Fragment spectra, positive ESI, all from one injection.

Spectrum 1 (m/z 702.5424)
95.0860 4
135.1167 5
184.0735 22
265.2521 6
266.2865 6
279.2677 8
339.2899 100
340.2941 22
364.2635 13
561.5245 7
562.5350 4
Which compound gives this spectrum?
The ion is C39H77NO7P+. Likely class: Glycerophospholipids. RT = 469 s.
Annotated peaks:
- 95.0860: C7H11+
- 135.1167: C10H15+
- 265.2521: C18H33O+
- 279.2677: C19H35O+
- 339.2899: C21H39O3+
- 364.2635: C25H34NO+
- 561.5245: C37H69O3+
- 562.5350: C33H73NO3P+

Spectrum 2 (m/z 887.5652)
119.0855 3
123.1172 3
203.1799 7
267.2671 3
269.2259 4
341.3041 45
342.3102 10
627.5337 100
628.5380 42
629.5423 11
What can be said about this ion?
C47H84O13P+; most likely C47H83O13P as [M+H]+. No structure assigned. Likely class: Glycerophospholipids. RT = 494 s.
Annotated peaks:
- 203.1799: C15H23+
- 341.3041: C21H41O3+
- 627.5337: C41H71O4+

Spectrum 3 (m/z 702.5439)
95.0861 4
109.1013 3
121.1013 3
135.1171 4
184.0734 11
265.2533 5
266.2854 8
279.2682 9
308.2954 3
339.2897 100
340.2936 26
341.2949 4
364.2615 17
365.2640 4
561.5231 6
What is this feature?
The ion is C39H77NO7P+. Likely class: Glycerophospholipids. RT = 502 s.
Annotated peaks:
- 95.0861: C7H11+
- 135.1171: C10H15+
- 265.2533: C18H33O+
- 266.2854: C18H36N+
- 279.2682: C19H35O+
- 339.2897: C21H39O3+
- 364.2615: C18H39NO4P+
- 561.5231: C37H69O3+

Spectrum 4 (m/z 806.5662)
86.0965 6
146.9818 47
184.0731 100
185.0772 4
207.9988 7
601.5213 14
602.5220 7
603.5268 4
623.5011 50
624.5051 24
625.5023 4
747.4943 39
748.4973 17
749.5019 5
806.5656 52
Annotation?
C46H81NO8P+; most likely C46H80NO8P as [M+H]+. No structure assigned. Likely class: Glycerophospholipids. RT = 496 s.
Annotated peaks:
- 86.0965: C5H12N+
- 601.5213: C39H69O4+
- 747.4943: C43H72O8P+ (C3H9N lost)
- 806.5656: C46H81NO8P+ (precursor)

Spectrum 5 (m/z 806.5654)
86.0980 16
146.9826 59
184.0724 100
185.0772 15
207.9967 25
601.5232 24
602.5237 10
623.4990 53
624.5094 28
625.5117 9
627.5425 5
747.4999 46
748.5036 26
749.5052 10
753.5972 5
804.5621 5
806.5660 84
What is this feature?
C46H81NO8P+; most likely C46H80NO8P as [M+H]+. No structure assigned. Likely class: Glycerophospholipids. RT = 447 s.
Annotated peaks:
- 601.5232: C42H67NO+•
- 623.4990: C34H72O7P+
- 748.5036: C43H73O8P+•

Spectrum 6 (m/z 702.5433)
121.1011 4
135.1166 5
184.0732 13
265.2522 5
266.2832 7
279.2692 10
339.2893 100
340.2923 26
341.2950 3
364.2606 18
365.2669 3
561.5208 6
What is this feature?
The ion is C39H77NO7P+. Likely class: Glycerophospholipids. RT = 485 s.
Annotated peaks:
- 135.1166: C10H15+
- 265.2522: C18H33O+
- 279.2692: C19H35O+
- 339.2893: C21H39O3+
- 364.2606: C18H39NO4P+

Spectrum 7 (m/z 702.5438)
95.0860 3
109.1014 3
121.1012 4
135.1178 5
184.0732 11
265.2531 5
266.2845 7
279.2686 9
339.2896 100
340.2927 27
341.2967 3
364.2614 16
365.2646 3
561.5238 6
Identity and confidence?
The ion is C39H77NO7P+. Likely class: Glycerophospholipids. RT = 503 s.
Annotated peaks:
- 121.1012: C9H13+
- 135.1178: C10H15+
- 265.2531: C18H33O+
- 266.2845: C18H36N+
- 279.2686: C19H35O+
- 339.2896: C21H39O3+
- 364.2614: C18H39NO4P+
- 561.5238: C37H69O3+

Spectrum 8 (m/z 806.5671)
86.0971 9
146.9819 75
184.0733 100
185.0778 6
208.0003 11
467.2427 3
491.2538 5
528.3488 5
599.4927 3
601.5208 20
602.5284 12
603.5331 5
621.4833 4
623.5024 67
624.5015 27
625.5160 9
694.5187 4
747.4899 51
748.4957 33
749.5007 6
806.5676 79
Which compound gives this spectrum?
C46H81NO8P+; most likely C46H80NO8P as [M+H]+. No structure assigned. Likely class: Glycerophospholipids. RT = 471 s.
Annotated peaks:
- 86.0971: C5H12N+
- 208.0003: C5H7NO6P+
- 601.5208: C39H69O4+
- 624.5015: C40H66NO4+
- 625.5160: C34H74O7P+
- 694.5187: C40H73NO6P+
- 806.5676: C46H81NO8P+ (precursor)

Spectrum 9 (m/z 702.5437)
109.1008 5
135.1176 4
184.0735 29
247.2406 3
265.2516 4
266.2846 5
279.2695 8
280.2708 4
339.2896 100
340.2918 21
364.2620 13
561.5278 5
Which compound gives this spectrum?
The ion is C39H77NO7P+. Likely class: Glycerophospholipids. RT = 468 s.
Annotated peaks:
- 109.1008: C8H13+
- 135.1176: C10H15+
- 265.2516: C18H33O+
- 266.2846: C18H36N+
- 279.2695: C19H35O+
- 339.2896: C21H39O3+
- 364.2620: C18H39NO4P+

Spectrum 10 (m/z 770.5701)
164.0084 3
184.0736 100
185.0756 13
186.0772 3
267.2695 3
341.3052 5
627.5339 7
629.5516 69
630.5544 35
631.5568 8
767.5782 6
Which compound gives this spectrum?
The ion is C43H81NO8P+. Likely class: Glycerophospholipids. RT = 500 s.
Annotated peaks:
- 341.3052: C21H41O3+
- 627.5339: C41H71O4+
- 629.5516: C41H73O4+

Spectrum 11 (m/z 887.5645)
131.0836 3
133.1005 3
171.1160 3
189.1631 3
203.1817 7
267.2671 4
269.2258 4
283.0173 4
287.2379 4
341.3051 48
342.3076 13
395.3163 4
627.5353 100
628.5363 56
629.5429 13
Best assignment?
C47H84O13P+; most likely C47H83O13P as [M+H]+. No structure assigned. Likely class: Glycerophospholipids. RT = 463 s.
Annotated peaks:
- 269.2258: C20H29+
- 341.3051: C21H41O3+
- 627.5353: C41H71O4+

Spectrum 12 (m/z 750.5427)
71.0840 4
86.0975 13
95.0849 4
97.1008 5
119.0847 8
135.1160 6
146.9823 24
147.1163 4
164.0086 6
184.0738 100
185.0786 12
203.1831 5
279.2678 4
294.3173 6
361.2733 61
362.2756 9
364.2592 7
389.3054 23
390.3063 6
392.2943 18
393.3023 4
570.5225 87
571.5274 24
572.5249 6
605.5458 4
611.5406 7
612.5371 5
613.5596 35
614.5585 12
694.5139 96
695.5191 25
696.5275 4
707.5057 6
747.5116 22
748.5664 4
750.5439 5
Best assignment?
The ion is C41H78NNaO7P+. Likely class: Glycerophospholipids. Another ion of the same compound would help confirm this. RT = 514 s.
Annotated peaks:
- 95.0849: C7H11+
- 97.1008: C7H13+
- 119.0847: C9H11+
- 135.1160: C10H15+
- 146.9823: C2H5NaO4P+
- 147.1163: C11H15+
- 164.0086: C2H8NNaO4P+
- 279.2678: C19H35O+
- 361.2733: C23H37O3+
- 389.3054: C25H41O3+
- 694.5139: C38H74NNaO6P+ (C3H4O lost)
- 750.5439: C41H78NNaO7P+ (precursor)

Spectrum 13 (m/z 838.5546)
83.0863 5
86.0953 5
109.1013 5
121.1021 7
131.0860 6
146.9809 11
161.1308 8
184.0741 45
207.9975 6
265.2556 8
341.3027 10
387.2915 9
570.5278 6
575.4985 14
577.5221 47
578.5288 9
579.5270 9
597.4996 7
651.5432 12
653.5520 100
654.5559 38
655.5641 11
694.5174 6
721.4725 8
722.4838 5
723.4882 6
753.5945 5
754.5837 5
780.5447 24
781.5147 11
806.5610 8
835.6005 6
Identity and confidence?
C46H81NO10P+; most likely C46H80NO10P as [M+H]+. No structure assigned. Likely class: Glycerophospholipids. RT = 512 s.
Annotated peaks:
- 83.0863: C6H11+
- 109.1013: C8H13+
- 121.1021: C9H13+
- 131.0860: C10H11+
- 146.9809: C3HNO6+•
- 597.4996: C36H70O4P+
- 653.5520: C43H73O4+
- 655.5641: C43H75O4+
- 694.5174: C40H73NO6P+

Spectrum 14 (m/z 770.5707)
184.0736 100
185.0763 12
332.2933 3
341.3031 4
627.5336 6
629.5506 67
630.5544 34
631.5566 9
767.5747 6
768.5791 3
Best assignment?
The ion is C43H81NO8P+. Likely class: Glycerophospholipids. RT = 505 s.
Annotated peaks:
- 627.5336: C41H71O4+
- 629.5506: C41H73O4+

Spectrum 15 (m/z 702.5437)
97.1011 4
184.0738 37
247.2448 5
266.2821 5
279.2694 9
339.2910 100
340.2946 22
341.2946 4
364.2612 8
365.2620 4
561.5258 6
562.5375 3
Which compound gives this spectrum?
The ion is C39H77NO7P+. Likely class: Glycerophospholipids. RT = 455 s.
Annotated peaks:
- 279.2694: C19H35O+
- 339.2910: C24H37N+•
- 364.2612: C18H39NO4P+
- 561.5258: C37H69O3+

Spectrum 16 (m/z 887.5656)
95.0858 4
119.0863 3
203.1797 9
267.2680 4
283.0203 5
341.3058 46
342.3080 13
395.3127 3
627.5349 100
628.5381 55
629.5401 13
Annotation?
C47H84O13P+; most likely C47H83O13P as [M+H]+. No structure assigned. Likely class: Glycerophospholipids. RT = 461 s.
Annotated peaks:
- 203.1797: C15H23+
- 283.0203: C8H12O9P+
- 341.3058: C21H41O3+
- 627.5349: C41H71O4+

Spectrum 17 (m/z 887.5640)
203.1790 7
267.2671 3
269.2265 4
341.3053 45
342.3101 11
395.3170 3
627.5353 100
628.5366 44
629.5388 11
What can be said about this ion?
C47H84O13P+; most likely C47H83O13P as [M+H]+. No structure assigned. Likely class: Glycerophospholipids. RT = 496 s.
Annotated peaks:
- 203.1790: C15H23+
- 269.2265: C20H29+
- 341.3053: C21H41O3+
- 627.5353: C41H71O4+

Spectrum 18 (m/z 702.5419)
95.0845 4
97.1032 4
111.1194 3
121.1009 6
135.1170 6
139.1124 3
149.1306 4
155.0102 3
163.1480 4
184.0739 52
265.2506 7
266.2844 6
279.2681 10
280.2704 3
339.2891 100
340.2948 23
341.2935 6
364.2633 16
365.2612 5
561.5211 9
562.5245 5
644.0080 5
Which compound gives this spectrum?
The ion is C39H77NO7P+. Likely class: Glycerophospholipids. RT = 453 s.
Annotated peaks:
- 121.1009: C9H13+
- 135.1170: C10H15+
- 266.2844: C18H36N+
- 279.2681: C19H35O+
- 339.2891: C21H39O3+
- 364.2633: C25H34NO+

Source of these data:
MS platform: maXis
Sample metadata: blank or medium control
This injection: material: food; method: C18 RP-UPLC, Bruker maXis Impact QTOF; extract: ethanol
Project: ONR - Human Diet - QTOF
Keywords: food
